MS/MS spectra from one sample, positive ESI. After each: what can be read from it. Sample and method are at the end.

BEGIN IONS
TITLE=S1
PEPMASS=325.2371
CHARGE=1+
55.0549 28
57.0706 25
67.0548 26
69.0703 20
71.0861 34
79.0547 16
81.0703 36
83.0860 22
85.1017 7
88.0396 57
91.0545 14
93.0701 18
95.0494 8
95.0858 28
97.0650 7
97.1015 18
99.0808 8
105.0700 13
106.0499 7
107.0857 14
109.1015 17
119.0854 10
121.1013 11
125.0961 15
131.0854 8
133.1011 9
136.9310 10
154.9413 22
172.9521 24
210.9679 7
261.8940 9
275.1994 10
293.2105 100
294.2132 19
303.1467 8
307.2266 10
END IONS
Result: Ion formula C19H33O4+; adduct and structure open. Observed at 351 s.
Peak formulas, by exact mass: 55.0549 C4H7+ | 57.0706 C4H9+ | 67.0548 C5H7+ | 69.0703 C5H9+ | 71.0861 C5H11+ | 79.0547 C6H7+ | 81.0703 C6H9+ | 83.0860 C6H11+ | 85.1017 C6H13+ | 91.0545 C7H7+ | 93.0701 C7H9+ | 95.0494 C6H7O+ | 95.0858 C7H11+ | 97.0650 C6H9O+ | 97.1015 C7H13+ | 99.0808 C6H11O+ | 105.0700 C8H9+ | 107.0857 C8H11+ | 109.1015 C8H13+ | 119.0854 C9H11+ | 121.1013 C9H13+ | 125.0961 C8H13O+ | 131.0854 C10H11+ | 133.1011 C10H13+ | 293.2105 C18H29O3+ | 307.2266 C19H31O3+

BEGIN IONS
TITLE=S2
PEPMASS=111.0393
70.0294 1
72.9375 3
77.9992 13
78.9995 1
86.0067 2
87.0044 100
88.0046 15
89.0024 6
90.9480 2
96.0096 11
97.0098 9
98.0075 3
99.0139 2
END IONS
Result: Unknown. Observed at 359 s.

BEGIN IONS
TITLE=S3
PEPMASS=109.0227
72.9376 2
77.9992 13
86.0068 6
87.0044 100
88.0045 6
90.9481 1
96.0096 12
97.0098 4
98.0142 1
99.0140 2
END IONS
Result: No annotation. Observed at 359 s.

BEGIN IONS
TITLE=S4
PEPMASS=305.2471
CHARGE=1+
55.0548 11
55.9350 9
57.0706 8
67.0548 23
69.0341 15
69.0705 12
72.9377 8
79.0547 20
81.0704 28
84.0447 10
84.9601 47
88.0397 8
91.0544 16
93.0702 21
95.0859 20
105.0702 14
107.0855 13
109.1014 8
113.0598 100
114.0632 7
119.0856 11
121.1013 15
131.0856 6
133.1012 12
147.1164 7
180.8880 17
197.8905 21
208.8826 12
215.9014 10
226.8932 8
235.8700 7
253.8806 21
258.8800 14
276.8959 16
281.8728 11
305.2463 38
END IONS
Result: Ion formula C20H33O2+; adduct and structure open. Observed at 365 s.
Peak formulas, by exact mass: 55.0548 C4H7+ | 57.0706 C4H9+ | 67.0548 C5H7+ | 69.0341 C4H5O+ | 69.0705 C5H9+ | 79.0547 C6H7+ | 81.0704 C6H9+ | 91.0544 C7H7+ | 93.0702 C7H9+ | 95.0859 C7H11+ | 105.0702 C8H9+ | 107.0855 C8H11+ | 109.1014 C8H13+ | 113.0598 C6H9O2+ | 119.0856 C9H11+ | 121.1013 C9H13+ | 131.0856 C10H11+ | 133.1012 C10H13+ | 147.1164 C11H15+ | 305.2463 C20H33O2+ precursor

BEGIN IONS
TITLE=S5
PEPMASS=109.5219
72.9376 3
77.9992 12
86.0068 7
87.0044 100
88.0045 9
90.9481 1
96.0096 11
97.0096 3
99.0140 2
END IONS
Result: No annotation. Observed at 367 s.

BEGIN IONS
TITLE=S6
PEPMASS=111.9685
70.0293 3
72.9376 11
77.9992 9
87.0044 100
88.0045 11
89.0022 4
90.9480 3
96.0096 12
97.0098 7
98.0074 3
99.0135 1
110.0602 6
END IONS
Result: Unassigned. Observed at 369 s.

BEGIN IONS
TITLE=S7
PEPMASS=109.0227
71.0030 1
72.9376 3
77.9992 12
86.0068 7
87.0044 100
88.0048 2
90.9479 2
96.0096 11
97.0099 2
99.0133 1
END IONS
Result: No annotation. Observed at 370 s.

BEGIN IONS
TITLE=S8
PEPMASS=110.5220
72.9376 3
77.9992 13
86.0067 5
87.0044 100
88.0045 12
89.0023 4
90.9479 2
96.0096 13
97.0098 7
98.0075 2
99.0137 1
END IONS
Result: No confident match or formula. Observed at 379 s.

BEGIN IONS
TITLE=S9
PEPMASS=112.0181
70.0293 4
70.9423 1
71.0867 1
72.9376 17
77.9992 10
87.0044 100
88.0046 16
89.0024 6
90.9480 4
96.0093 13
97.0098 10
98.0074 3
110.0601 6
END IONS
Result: No confident match or formula. Observed at 379 s.

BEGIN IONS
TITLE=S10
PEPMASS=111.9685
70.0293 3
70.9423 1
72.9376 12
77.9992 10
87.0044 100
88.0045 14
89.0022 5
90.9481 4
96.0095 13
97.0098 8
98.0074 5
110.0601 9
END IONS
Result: Unassigned. Observed at 380 s.

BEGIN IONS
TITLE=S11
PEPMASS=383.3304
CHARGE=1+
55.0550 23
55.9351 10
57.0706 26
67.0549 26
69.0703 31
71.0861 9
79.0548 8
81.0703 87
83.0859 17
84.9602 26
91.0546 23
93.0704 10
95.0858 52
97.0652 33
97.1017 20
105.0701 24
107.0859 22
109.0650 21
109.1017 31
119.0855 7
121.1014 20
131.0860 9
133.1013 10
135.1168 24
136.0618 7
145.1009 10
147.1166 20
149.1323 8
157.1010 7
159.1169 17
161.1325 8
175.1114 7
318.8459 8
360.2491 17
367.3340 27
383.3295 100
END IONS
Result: Ion formula C27H43O+; adduct and structure open. Class: Steroids and steroid derivatives. Observed at 381 s.
Peak formulas, by exact mass: 55.0550 C4H7+ | 57.0706 C4H9+ | 67.0549 C5H7+ | 69.0703 C5H9+ | 71.0861 C5H11+ | 79.0548 C6H7+ | 81.0703 C6H9+ | 83.0859 C6H11+ | 91.0546 C7H7+ | 93.0704 C7H9+ | 95.0858 C7H11+ | 97.0652 C6H9O+ | 97.1017 C7H13+ | 105.0701 C8H9+ | 107.0859 C8H11+ | 109.0650 C7H9O+ | 109.1017 C8H13+ | 119.0855 C9H11+ | 121.1014 C9H13+ | 131.0860 C10H11+ | 133.1013 C10H13+ | 135.1168 C10H15+ | 145.1009 C11H13+ | 147.1166 C11H15+ | 149.1323 C11H17+ | 157.1010 C12H13+ | 159.1169 C12H15+ | 161.1325 C12H17+ | 175.1114 C12H15O+ | 383.3295 C27H43O+ precursor
Chance of each structure for C27H42O [M+H]+: CC(C)CCCC(C)C1CCC2C3CCC4=CC(=O)C=CC4(C)C3CCC12C: 0.15 | 3,5-cholestadien-7-one, CC(C)CCCC(C)C1CCC2C3C(=O)C=C4C=CCCC4(C)C3CCC12C: 0.11 | none of these: 0.74

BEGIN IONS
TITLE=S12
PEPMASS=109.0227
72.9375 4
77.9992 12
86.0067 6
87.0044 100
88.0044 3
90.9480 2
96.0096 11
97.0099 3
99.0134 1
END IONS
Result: No annotation. Observed at 381 s.

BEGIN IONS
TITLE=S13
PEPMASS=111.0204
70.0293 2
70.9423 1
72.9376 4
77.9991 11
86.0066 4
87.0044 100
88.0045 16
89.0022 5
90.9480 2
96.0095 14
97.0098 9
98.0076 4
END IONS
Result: No confident match or formula. Observed at 383 s.

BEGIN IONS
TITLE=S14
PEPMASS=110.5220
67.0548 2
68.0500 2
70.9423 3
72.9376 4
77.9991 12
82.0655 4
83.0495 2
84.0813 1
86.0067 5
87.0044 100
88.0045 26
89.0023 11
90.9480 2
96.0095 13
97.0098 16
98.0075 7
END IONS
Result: Unknown. Observed at 390 s.

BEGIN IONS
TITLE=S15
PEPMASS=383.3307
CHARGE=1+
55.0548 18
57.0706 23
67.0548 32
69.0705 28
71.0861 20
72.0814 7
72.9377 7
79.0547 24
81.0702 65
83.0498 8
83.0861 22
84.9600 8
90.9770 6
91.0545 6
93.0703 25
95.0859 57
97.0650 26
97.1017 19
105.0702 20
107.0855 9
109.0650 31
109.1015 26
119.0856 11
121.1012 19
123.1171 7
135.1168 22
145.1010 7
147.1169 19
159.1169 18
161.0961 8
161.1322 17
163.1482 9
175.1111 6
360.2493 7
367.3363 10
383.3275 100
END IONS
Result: Unassigned. Observed at 393 s.

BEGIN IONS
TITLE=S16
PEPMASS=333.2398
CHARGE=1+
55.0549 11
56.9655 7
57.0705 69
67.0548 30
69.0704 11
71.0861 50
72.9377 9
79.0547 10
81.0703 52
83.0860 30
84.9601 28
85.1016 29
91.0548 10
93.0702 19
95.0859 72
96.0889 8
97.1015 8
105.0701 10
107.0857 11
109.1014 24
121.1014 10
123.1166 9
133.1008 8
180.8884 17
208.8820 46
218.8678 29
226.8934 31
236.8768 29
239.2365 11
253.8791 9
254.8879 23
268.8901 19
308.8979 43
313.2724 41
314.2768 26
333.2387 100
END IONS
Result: Ion formula C19H34NaO3+; adduct and structure open. Another ion of the same compound would help confirm this. Observed at 394 s.
Peak formulas, by exact mass: 55.0549 C4H7+ | 57.0705 C4H9+ | 67.0548 C5H7+ | 69.0704 C5H9+ | 71.0861 C5H11+ | 79.0547 C6H7+ | 81.0703 C6H9+ | 83.0860 C6H11+ | 85.1016 C6H13+ | 91.0548 C7H7+ | 93.0702 C7H9+ | 95.0859 C7H11+ | 97.1015 C7H13+ | 105.0701 C8H9+ | 107.0857 C8H11+ | 109.1014 C8H13+ | 121.1014 C9H13+ | 123.1166 C9H15+ | 133.1008 C10H13+ | 239.2365 C16H31O+ | 333.2387 C19H34NaO3+ precursor

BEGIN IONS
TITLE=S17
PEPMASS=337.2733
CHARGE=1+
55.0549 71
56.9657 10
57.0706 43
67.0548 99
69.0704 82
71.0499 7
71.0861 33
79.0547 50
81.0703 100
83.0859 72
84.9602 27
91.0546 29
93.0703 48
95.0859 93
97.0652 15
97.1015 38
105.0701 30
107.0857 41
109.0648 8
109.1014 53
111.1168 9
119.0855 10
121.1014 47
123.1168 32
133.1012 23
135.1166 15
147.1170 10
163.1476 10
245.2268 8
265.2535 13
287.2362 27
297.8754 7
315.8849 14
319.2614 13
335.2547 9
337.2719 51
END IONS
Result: Unknown. Observed at 408 s.

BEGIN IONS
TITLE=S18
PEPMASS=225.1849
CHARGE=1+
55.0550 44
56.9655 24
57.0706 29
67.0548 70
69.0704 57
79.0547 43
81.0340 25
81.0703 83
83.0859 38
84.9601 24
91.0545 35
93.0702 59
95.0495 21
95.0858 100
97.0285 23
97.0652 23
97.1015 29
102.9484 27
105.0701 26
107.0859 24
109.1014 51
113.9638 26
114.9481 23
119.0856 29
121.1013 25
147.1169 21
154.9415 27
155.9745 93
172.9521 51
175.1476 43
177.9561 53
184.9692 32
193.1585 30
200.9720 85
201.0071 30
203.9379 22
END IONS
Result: Ion formula C14H25O2+; adduct and structure open. Observed at 421 s.
Peak formulas, by exact mass: 55.0550 C4H7+ | 57.0706 C4H9+ | 67.0548 C5H7+ | 69.0704 C5H9+ | 79.0547 C6H7+ | 81.0340 C5H5O+ | 81.0703 C6H9+ | 83.0859 C6H11+ | 91.0545 C7H7+ | 93.0702 C7H9+ | 95.0495 C6H7O+ | 95.0858 C7H11+ | 97.0285 C5H5O2+ | 97.0652 C6H9O+ | 97.1015 C7H13+ | 105.0701 C8H9+ | 107.0859 C8H11+ | 109.1014 C8H13+ | 119.0856 C9H11+ | 121.1013 C9H13+ | 147.1169 C11H15+ | 175.1476 C13H19+ | 193.1585 C13H21O+

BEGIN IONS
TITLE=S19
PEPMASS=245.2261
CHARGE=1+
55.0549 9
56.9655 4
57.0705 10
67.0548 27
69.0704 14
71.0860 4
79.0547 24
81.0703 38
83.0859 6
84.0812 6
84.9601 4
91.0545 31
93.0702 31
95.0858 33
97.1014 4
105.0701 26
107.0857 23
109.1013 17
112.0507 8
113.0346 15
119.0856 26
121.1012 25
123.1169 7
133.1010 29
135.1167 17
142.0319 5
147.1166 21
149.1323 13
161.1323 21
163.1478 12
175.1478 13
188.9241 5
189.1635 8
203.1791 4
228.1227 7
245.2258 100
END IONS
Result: Precursor ion composition C18H29+; no structure assigned. Observed at 424 s.
Peak formulas, by exact mass: 55.0549 C4H7+ | 57.0705 C4H9+ | 67.0548 C5H7+ | 69.0704 C5H9+ | 71.0860 C5H11+ | 79.0547 C6H7+ | 81.0703 C6H9+ | 83.0859 C6H11+ | 91.0545 C7H7+ | 93.0702 C7H9+ | 95.0858 C7H11+ | 97.1014 C7H13+ | 105.0701 C8H9+ | 107.0857 C8H11+ | 109.1013 C8H13+ | 119.0856 C9H11+ | 121.1012 C9H13+ | 123.1169 C9H15+ | 133.1010 C10H13+ | 135.1167 C10H15+ | 147.1166 C11H15+ | 149.1323 C11H17+ | 161.1323 C12H17+ | 163.1478 C12H19+ | 175.1478 C13H19+ | 189.1635 C14H21+ | 203.1791 C15H23+ | 245.2258 C18H29+ precursor

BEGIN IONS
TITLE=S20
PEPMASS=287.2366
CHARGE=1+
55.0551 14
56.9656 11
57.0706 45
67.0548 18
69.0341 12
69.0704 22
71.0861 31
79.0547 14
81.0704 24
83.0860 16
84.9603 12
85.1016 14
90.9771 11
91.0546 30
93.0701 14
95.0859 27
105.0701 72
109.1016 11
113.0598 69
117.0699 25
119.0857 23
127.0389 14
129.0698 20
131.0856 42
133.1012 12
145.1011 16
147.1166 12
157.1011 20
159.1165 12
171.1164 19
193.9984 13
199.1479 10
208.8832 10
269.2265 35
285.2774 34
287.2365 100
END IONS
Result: Ion formula C20H31O+; adduct and structure open. Observed at 426 s.
Peak formulas, by exact mass: 55.0551 C4H7+ | 57.0706 C4H9+ | 67.0548 C5H7+ | 69.0341 C4H5O+ | 69.0704 C5H9+ | 71.0861 C5H11+ | 79.0547 C6H7+ | 81.0704 C6H9+ | 83.0860 C6H11+ | 85.1016 C6H13+ | 91.0546 C7H7+ | 93.0701 C7H9+ | 95.0859 C7H11+ | 105.0701 C8H9+ | 109.1016 C8H13+ | 117.0699 C9H9+ | 119.0857 C9H11+ | 129.0698 C10H9+ | 131.0856 C10H11+ | 133.1012 C10H13+ | 145.1011 C11H13+ | 147.1166 C11H15+ | 157.1011 C12H13+ | 159.1165 C12H15+ | 171.1164 C13H15+ | 199.1479 C15H19+ | 269.2265 C20H29+ | 287.2365 C20H31O+ precursor

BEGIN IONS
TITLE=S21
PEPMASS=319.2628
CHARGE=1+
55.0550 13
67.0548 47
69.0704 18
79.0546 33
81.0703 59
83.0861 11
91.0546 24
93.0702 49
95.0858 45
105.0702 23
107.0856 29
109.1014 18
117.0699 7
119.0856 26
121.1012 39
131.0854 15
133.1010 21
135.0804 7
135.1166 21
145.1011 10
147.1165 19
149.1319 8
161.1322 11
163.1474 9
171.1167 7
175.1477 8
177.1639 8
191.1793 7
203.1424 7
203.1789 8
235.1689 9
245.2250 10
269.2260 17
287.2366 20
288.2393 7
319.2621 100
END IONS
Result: Ion formula C21H35O2+; adduct and structure open. Observed at 431 s.
Peak formulas, by exact mass: 55.0550 C4H7+ | 67.0548 C5H7+ | 69.0704 C5H9+ | 79.0546 C6H7+ | 81.0703 C6H9+ | 83.0861 C6H11+ | 91.0546 C7H7+ | 93.0702 C7H9+ | 95.0858 C7H11+ | 105.0702 C8H9+ | 107.0856 C8H11+ | 109.1014 C8H13+ | 117.0699 C9H9+ | 119.0856 C9H11+ | 121.1012 C9H13+ | 131.0854 C10H11+ | 133.1010 C10H13+ | 135.0804 C9H11O+ | 135.1166 C10H15+ | 145.1011 C11H13+ | 147.1165 C11H15+ | 149.1319 C11H17+ | 161.1322 C12H17+ | 163.1474 C12H19+ | 171.1167 C13H15+ | 175.1477 C13H19+ | 177.1639 C13H21+ | 191.1793 C14H23+ | 203.1424 C14H19O+ | 203.1789 C15H23+ | 235.1689 C15H23O2+ | 269.2260 C20H29+ | 287.2366 C20H31O+ | 319.2621 C21H35O2+ precursor

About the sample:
Organism: Mus musculus
Instrument: Q Exactive Plus
This injection: treatment: infected, vehicle (water); health: acute Chagas disease; method: C8 column, positive mode, Q Exactive Plus; material: oesophagus; strain: C3H/HeJ; time: 17 days after infection
Project: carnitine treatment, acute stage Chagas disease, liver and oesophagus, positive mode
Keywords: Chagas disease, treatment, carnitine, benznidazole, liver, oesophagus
